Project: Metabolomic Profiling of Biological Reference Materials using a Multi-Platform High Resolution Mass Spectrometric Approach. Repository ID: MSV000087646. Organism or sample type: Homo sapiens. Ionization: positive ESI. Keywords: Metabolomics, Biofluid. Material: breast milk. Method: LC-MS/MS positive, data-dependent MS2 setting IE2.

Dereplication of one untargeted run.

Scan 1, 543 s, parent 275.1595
61.040 169 / 85.040 187 (C3H5N2O+) / 87.055 135 (C3H7N2O+) / 89.034 152 (C2H5N2O2+) / 97.101 55 (C7H13+) / 125.096 105 (C8H13O+) / 189.112 74 (C9H17O4+ (loss of C3H6N2O)) / 196.133 237 (C11H18NO2+ (loss of CH5NO3)) / 214.143 118 (C11H20NO3+ (loss of CH3NO2)) / 275.160 1000 (precursor)
Interpretation: Best ion formula, uncertain: C12H23N2O5+.

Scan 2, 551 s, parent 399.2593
70.065 243 (C4H8N+) / 86.096 43 (C5H12N+) / 157.133 110 (C8H17N2O+) / 215.139 1000 (C10H19N2O3+)
Interpretation: C19H35N4O5+; most likely C19H34N4O5 as [M+H]+. No structure assigned. Class: Polypeptides.
Candidates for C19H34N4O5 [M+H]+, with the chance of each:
7% CCC(C)C(NC(=O)C(C)N)C(=O)N1CCCC1C(=O)NC(C(=O)O)C(C)C (in silico)
4% CC(C)CC(NC(=O)C(C)N)C(=O)N1CCCC1C(=O)NC(C(=O)O)C(C)C (in silico)
4% CC(C)CC(N)C(=O)NC(C)C(=O)N1CCCC1C(=O)NC(C(=O)O)C(C)C (in silico)
3% CCC(C)C(N)C(=O)NC(C)C(=O)N1CCCC1C(=O)NC(C(=O)O)C(C)C (in silico)
82% not listed

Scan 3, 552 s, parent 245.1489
60.045 47 (C2H6NO+) / 61.040 218 / 85.028 724 (C4H5O2+) / 97.029 41 (C5H5O2+) / 127.049 43 (C5H7N2O2+) / 166.122 55 (C10H16NO+ (loss of CH5NO3)) / 167.107 47 (C10H15O2+ (loss of CH6N2O2)) / 184.133 148 (C10H18NO2+ (loss of CH3NO2)) / 227.138 63 (C11H19N2O3+ (loss of H2O)) / 245.150 1000 (precursor)
Interpretation: Ion formula C11H21N2O4+; adduct and structure open.

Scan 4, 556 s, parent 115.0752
55.935 155 / 59.049 67 (C3H7O+ (loss of C3H4O)) / 69.070 1000 (C5H9+ (loss of CH2O2)) / 73.065 153 (C4H9O+ (loss of C2H2O)) / 87.044 88 (C4H7O2+ (loss of C2H4)) / 87.091 64 / 91.057 67 / 92.057 74 / 92.061 62 / 97.065 80 (C6H9O+ (loss of H2O))
Interpretation: C6H11O2+; most likely C6H10O2 as [M+H]+. No structure assigned.
Candidates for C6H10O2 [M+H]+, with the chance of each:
25% Caprolactone, O=C1CCCCCO1
8% 5-Hexanolide, CC1CCCC(=O)O1
5% Gamma-Caprolactone, CCC1CCC(=O)O1
62% not listed

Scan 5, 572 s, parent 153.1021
97.040 1000 (C4H5N2O+ (loss of C4H8)) / 111.968 45 / 153.102 960 (precursor)
Interpretation: Ion formula C8H13N2O+; adduct and structure open.

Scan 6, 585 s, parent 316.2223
86.096 500 (C5H12N+) / 92.081 62 / 132.102 91 (C6H14NO2+) / 157.133 1000 (C8H17N2O+) / 161.053 46 / 185.128 440 (C9H17N2O2+) / 216.054 58 / 245.187 108 / 303.294 55
Interpretation: C15H30N3O4+; most likely C15H29N3O4 as [M+H]+. No structure assigned.
Candidates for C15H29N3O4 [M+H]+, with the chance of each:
8% Ala-Ile-Ile, CCC(C)C(NC(=O)C(NC(=O)C(C)N)C(C)CC)C(=O)O
6% Ala-Ile-Leu, CCC(C)C(NC(=O)C(C)N)C(=O)NC(CC(C)C)C(=O)O
5% Ala-Leu-Ile, CCC(C)C(NC(=O)C(CC(C)C)NC(=O)C(C)N)C(=O)O
3% Ala-Leu-Leu, CC(C)CC(NC(=O)C(CC(C)C)NC(=O)C(C)N)C(=O)O
78% not listed

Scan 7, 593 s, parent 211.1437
70.065 196 (C4H8N+) / 81.033 72 / 83.085 28 / 86.096 144 (C5H12N+) / 95.049 34 / 98.060 19 (C5H8NO+) / 175.111 27 / 183.149 67 (C10H19N2O+ (loss of CO)) / 193.122 57 / 211.144 1000 (precursor)
Interpretation: Tentative: Cyclo(proline-leucine) (C11H18N2O2, [M+H]+), C1CC2C(O)=NC(CC(C)C)C(=O)N2C1, or a close isomer.

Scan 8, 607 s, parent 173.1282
61.040 90 / 69.070 16 (C5H9+) / 86.096 301 (C5H12N+ (loss of C3H5NO2)) / 95.085 19 (C7H11+ (loss of CH6N2O2)) / 112.112 16 (C7H14N+ (loss of CH3NO2)) / 122.019 32 / 129.102 125 (C6H13N2O+ (loss of C2H4O)) / 150.014 80 / 155.118 227 (C8H15N2O+ (loss of H2O)) / 173.128 1000 (precursor)
Interpretation: C8H17N2O2+; most likely C8H16N2O2 as [M+H]+. No structure assigned.
